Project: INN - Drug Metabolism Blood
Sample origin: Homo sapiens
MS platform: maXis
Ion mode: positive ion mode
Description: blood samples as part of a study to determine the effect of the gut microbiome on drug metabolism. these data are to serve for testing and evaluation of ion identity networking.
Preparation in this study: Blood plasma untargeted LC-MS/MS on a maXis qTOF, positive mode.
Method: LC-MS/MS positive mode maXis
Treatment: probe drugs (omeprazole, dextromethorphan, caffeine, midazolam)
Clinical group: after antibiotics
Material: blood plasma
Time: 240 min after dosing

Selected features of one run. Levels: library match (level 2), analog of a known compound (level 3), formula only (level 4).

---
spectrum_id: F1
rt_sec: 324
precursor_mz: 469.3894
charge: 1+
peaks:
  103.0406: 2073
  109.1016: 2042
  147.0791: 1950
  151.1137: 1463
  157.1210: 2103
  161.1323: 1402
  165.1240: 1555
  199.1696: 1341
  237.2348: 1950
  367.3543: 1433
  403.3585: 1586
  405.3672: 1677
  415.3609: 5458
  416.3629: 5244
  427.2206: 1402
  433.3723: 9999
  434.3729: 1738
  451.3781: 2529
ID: Ion formula probably C28H53O5+. Estimated probability 0.57.
Peak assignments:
  103.0406 C4H7O3+
  109.1016 C8H13+
  147.0791 C10H11O+
  151.1137 C10H15O+
  157.1210 C9H17O2+
  161.1323 C12H17+
  199.1696 C12H23O2+
  367.3543 C24H47O2+
  403.3585 C27H47O2+
  415.3609 C28H47O2+
  433.3723 C28H49O3+
  451.3781 C28H51O4+

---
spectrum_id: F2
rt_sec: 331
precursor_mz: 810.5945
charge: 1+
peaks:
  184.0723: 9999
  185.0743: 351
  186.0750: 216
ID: Ion C46H85NO8P+, likely [M+H]+ of C46H84NO8P; structure open. Estimated probability 0.96.
Peak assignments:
  184.0723 C5H15NO4P+

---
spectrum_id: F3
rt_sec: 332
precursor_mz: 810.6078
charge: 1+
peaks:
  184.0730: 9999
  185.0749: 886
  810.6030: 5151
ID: Ion C46H85NO8P+, likely [M+H]+ of C46H84NO8P; structure open. Class: Glycerophospholipids. Estimated probability 0.97.
Peak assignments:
  184.0730 C5H15NO4P+
  810.6030 C46H85NO8P+ (precursor)

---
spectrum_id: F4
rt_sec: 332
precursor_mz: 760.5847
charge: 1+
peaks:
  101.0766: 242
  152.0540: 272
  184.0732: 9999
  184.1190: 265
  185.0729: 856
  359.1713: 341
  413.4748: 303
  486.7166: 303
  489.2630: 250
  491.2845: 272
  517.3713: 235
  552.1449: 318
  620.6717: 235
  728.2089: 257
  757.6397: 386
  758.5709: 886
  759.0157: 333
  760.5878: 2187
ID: phosphatidylcholine; PC 34:1; C42H82NO8P; [M+H]+.
Peak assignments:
  184.0732 C5H15NO4P+
  760.5878 C42H83NO8P+ (precursor)

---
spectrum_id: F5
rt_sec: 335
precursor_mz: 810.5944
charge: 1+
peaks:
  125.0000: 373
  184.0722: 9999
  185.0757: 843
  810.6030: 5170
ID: Ion C46H85NO8P+, likely [M+H]+ of C46H84NO8P; structure open. Class: Glycerophospholipids. Estimated probability 0.98.
Peak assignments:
  184.0722 C5H15NO4P+
  810.6030 C46H85NO8P+ (precursor)

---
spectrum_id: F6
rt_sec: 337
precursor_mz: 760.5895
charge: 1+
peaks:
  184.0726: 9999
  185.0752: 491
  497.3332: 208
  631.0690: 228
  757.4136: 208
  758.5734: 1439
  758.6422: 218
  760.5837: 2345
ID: Lipid: PC 34:1 (C42H82NO8P, [M+H]+).
Peak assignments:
  184.0726 C5H15NO4P+
  760.5837 C42H83NO8P+ (precursor)

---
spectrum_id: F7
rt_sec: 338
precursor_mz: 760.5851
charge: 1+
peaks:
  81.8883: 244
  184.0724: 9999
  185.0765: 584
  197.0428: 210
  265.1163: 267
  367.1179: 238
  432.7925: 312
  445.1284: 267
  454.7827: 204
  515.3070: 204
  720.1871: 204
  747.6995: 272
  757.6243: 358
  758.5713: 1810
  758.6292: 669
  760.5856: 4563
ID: [M+H]+ of PC 34:1, C42H82NO8P (rule-based lipid annotation).
Peak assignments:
  184.0724 C5H15NO4P+
  760.5856 C42H83NO8P+ (precursor)

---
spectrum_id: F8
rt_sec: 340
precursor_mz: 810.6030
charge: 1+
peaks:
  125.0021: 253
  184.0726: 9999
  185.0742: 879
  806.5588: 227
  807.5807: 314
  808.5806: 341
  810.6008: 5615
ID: phosphatidylcholine; PC 38:4; C46H84NO8P; [M+H]+.
Peak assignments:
  184.0726 C5H15NO4P+
  810.6008 C46H85NO8P+ (precursor)

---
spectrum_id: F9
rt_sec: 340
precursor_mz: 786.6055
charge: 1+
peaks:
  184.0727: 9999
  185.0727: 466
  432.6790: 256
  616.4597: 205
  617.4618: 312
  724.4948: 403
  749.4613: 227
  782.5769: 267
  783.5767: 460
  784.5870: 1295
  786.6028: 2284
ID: phosphatidylcholine; PC 36:2; C44H84NO8P; [M+H]+. Only the total of carbons and double bonds is known.
Peak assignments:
  184.0727 C5H15NO4P+
  786.6028 C44H85NO8P+ (precursor)

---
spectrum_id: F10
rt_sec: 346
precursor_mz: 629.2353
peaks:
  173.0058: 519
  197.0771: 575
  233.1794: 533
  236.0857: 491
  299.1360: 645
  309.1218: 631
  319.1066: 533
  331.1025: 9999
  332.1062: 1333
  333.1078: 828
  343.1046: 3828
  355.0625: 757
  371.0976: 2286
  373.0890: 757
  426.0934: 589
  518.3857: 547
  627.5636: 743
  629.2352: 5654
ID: Unknown.

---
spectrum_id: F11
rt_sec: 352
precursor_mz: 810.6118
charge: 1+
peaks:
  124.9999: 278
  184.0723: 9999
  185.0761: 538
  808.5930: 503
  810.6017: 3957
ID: Ion C46H85NO8P+, likely [M+H]+ of C46H84NO8P; structure open. Class: Glycerophospholipids. Estimated probability 0.97.
Peak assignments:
  184.0723 C5H15NO4P+
  810.6017 C46H85NO8P+ (precursor)

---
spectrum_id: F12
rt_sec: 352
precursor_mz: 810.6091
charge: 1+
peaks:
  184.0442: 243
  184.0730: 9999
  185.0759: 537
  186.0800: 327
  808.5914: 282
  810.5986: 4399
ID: Ion C46H85NO8P+, likely [M+H]+ of C46H84NO8P; structure open. Class: Glycerophospholipids. Estimated probability 0.95.
Peak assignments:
  184.0730 C5H15NO4P+

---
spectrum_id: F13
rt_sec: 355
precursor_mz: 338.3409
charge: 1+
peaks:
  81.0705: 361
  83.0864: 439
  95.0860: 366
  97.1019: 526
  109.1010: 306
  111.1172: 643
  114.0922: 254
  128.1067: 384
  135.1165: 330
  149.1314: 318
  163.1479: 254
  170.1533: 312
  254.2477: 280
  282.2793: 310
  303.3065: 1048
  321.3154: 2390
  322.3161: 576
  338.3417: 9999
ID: [M+H]+ of FA 22:1 amide, C22H43NO; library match, given at the level the spectrum supports. (fatty acid amide).
Peak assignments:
  81.0705 C6H9+
  83.0864 C6H11+
  95.0860 C7H11+
  97.1019 C7H13+
  109.1010 C8H13+
  111.1172 C8H15+
  114.0922 C6H12NO+
  128.1067 C7H14NO+
  135.1165 C10H15+
  149.1314 C11H17+
  163.1479 C12H19+
  170.1533 C10H20NO+
  254.2477 C16H32NO+
  282.2793 C18H36NO+
  303.3065 C22H39+
  321.3154 C22H41O+
  338.3417 C22H44NO+ (precursor)

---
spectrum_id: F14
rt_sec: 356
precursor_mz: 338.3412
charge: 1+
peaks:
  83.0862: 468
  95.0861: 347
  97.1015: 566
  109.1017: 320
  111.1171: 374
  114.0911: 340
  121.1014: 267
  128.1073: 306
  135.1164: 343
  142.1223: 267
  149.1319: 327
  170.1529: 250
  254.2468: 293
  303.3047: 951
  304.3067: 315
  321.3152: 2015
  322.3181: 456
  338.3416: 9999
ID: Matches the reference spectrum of FA 22:1 amide: C22H43NO, ion [M+H]+. (fatty acid amide).
Peak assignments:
  83.0862 C6H11+
  95.0861 C7H11+
  97.1015 C7H13+
  109.1017 C8H13+
  111.1171 C8H15+
  114.0911 C6H12NO+
  121.1014 C9H13+
  128.1073 C7H14NO+
  135.1164 C10H15+
  142.1223 C8H16NO+
  149.1319 C11H17+
  170.1529 C10H20NO+
  254.2468 C16H32NO+
  303.3047 C22H39+
  321.3152 C22H41O+
  338.3416 C22H44NO+ (precursor)

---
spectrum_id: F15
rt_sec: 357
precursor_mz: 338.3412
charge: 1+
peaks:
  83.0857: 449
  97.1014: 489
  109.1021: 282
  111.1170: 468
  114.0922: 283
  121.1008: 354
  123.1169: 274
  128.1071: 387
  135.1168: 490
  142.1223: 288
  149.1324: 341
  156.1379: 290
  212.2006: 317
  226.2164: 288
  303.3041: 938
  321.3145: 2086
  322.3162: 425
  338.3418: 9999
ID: [M+H]+ of FA 22:1 amide, C22H43NO; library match, given at the level the spectrum supports.
Peak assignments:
  83.0857 C6H11+
  97.1014 C7H13+
  109.1021 C8H13+
  111.1170 C8H15+
  114.0922 C6H12NO+
  121.1008 C9H13+
  123.1169 C9H15+
  128.1071 C7H14NO+
  135.1168 C10H15+
  142.1223 C8H16NO+
  149.1324 C11H17+
  156.1379 C9H18NO+
  212.2006 C13H26NO+
  226.2164 C14H28NO+
  303.3041 C22H39+
  321.3145 C22H41O+
  338.3418 C22H44NO+ (precursor)

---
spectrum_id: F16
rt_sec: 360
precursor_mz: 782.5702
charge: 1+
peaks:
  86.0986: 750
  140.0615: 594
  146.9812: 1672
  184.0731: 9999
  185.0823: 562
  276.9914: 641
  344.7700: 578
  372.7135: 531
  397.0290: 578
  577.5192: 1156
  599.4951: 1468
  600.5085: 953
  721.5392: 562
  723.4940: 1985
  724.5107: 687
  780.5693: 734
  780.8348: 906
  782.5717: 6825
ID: Composition C42H82NNaO8P+; not identified further. Class: Glycerophospholipids. This ion alone may not settle the call. Estimated probability 0.97.
Peak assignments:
  146.9812 C2H5NaO4P+
  185.0823 C9H13O4+
  723.4940 C39H73NaO8P+
  782.5717 C42H82NNaO8P+ (precursor)

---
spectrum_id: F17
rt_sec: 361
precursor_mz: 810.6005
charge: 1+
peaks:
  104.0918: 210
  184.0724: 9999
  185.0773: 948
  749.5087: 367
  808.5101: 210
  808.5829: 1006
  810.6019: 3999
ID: phosphatidylcholine; PC 38:4; C46H84NO8P; [M+H]+.
Peak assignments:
  184.0724 C5H15NO4P+
  810.6019 C46H85NO8P+ (precursor)

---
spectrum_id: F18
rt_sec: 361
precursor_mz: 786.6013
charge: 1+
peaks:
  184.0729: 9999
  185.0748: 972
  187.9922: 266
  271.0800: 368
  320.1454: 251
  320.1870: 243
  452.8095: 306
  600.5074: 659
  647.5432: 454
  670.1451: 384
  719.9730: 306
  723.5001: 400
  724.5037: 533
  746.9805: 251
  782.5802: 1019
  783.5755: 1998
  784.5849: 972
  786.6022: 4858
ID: [M+H]+ of PC 36:2, C44H84NO8P (rule-based lipid annotation).
Peak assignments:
  184.0729 C5H15NO4P+
  600.5074 C35H71NO4P+
  786.6022 C44H85NO8P+ (precursor)

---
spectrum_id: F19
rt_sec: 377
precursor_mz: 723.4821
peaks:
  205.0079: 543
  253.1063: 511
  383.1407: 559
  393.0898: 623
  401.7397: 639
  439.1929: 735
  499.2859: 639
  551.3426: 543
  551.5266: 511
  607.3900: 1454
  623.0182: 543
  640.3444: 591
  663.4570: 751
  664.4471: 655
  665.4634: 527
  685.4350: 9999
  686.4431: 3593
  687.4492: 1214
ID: Unassigned.

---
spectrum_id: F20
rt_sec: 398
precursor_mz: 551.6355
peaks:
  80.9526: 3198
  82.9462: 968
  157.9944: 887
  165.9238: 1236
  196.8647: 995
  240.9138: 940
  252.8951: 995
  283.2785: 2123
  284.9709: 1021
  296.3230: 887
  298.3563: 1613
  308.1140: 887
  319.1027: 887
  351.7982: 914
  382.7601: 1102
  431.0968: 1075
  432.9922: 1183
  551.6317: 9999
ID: No confident match or formula.

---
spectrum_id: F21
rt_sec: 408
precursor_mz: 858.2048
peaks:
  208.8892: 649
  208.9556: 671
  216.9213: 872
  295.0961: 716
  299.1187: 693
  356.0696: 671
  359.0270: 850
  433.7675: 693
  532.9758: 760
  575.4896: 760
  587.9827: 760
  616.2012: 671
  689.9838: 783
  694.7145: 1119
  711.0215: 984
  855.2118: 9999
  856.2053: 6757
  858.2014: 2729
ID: Unassigned.

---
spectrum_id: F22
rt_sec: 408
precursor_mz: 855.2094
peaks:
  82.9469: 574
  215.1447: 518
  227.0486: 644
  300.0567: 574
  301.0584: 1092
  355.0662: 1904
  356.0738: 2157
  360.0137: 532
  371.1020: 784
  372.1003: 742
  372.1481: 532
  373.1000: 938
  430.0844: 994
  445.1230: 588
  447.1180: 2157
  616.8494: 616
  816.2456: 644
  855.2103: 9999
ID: No annotation.

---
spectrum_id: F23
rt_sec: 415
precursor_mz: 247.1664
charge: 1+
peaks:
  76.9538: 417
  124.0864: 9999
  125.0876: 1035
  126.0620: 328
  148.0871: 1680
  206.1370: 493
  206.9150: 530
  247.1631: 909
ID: Composition C12H19N6+; not identified further. Estimated probability 0.92.
Peak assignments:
  124.0864 C6H10N3+
  148.0871 C8H10N3+

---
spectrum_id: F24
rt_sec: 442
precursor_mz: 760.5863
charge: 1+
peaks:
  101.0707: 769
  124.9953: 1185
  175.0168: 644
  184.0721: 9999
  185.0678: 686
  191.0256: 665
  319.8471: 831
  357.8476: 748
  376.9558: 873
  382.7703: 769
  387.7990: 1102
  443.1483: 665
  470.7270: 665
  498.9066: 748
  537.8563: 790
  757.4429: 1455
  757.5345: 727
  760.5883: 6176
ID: Lipid: PC 34:1 (C42H82NO8P, [M+H]+).
Peak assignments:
  184.0721 C5H15NO4P+
  760.5883 C42H83NO8P+ (precursor)

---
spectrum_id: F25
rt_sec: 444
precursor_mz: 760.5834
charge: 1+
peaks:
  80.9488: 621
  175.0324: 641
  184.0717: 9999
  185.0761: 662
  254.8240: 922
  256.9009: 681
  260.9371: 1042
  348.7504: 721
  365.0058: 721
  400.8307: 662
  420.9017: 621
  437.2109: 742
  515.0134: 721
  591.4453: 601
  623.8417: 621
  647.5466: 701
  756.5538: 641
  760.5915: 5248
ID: Fragments are those of a phosphatidylcholine. Mass fits PC 34:1, C42H82NO8P, as [M+H]+.
Peak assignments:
  184.0717 C5H15NO4P+
  591.4453 C32H64O7P+
  760.5915 C42H83NO8P+ (precursor)

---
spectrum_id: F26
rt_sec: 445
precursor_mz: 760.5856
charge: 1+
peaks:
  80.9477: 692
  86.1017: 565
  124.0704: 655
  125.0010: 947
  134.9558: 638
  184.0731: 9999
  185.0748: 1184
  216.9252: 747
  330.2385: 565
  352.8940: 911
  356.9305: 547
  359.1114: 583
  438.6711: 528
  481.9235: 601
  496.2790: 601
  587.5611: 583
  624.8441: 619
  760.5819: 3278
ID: PC 34:1, C42H82NO8P, [M+H]+; phosphatidylcholine by its class-specific fragments. Sum composition; the individual chains are not resolved.
Peak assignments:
  125.0010 C2H6O4P+
  184.0731 C5H15NO4P+
  760.5819 C42H83NO8P+ (precursor)

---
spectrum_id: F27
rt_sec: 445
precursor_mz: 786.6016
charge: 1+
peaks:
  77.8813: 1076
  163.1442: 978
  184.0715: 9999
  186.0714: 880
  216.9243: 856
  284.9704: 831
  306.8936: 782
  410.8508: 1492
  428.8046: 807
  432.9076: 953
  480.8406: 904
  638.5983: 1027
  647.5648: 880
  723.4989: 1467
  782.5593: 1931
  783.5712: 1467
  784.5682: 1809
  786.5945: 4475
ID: Lipid: PC 36:2 (C44H84NO8P, [M+H]+).
Peak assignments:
  184.0715 C5H15NO4P+
  647.5648 C41H75O5+
  786.5945 C44H85NO8P+ (precursor)

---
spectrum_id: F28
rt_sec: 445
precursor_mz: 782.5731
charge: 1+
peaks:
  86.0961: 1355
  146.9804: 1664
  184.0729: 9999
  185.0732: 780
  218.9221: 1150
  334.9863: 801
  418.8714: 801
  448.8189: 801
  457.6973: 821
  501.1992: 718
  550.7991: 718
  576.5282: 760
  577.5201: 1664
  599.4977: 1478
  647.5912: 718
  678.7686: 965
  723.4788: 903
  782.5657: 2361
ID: Composition C42H82NNaO8P+; not identified further. Class: Glycerophospholipids. This ion alone may not settle the call. Estimated probability 0.97.
Peak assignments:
  86.0961 C5H12N+
  146.9804 C2H5NaO4P+
  782.5657 C42H82NNaO8P+ (precursor)

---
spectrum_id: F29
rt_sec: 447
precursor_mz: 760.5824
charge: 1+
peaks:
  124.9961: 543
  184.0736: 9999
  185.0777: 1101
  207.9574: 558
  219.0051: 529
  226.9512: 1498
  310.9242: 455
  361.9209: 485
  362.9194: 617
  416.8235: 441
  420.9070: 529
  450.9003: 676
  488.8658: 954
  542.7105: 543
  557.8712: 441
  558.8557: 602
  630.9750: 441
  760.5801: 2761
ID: Level 3: PC 34:1 | C42H82NO8P | [M+H]+.

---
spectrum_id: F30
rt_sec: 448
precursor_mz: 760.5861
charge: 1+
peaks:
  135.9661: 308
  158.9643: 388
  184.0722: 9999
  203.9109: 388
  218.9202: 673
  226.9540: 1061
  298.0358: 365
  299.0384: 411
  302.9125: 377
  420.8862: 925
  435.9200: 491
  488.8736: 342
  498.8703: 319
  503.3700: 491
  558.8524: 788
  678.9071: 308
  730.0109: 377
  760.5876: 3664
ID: Fragments are those of a phosphatidylcholine. Mass fits PC 34:1, C42H82NO8P, as [M+H]+.
Peak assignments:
  184.0722 C5H15NO4P+
  760.5876 C42H83NO8P+ (precursor)
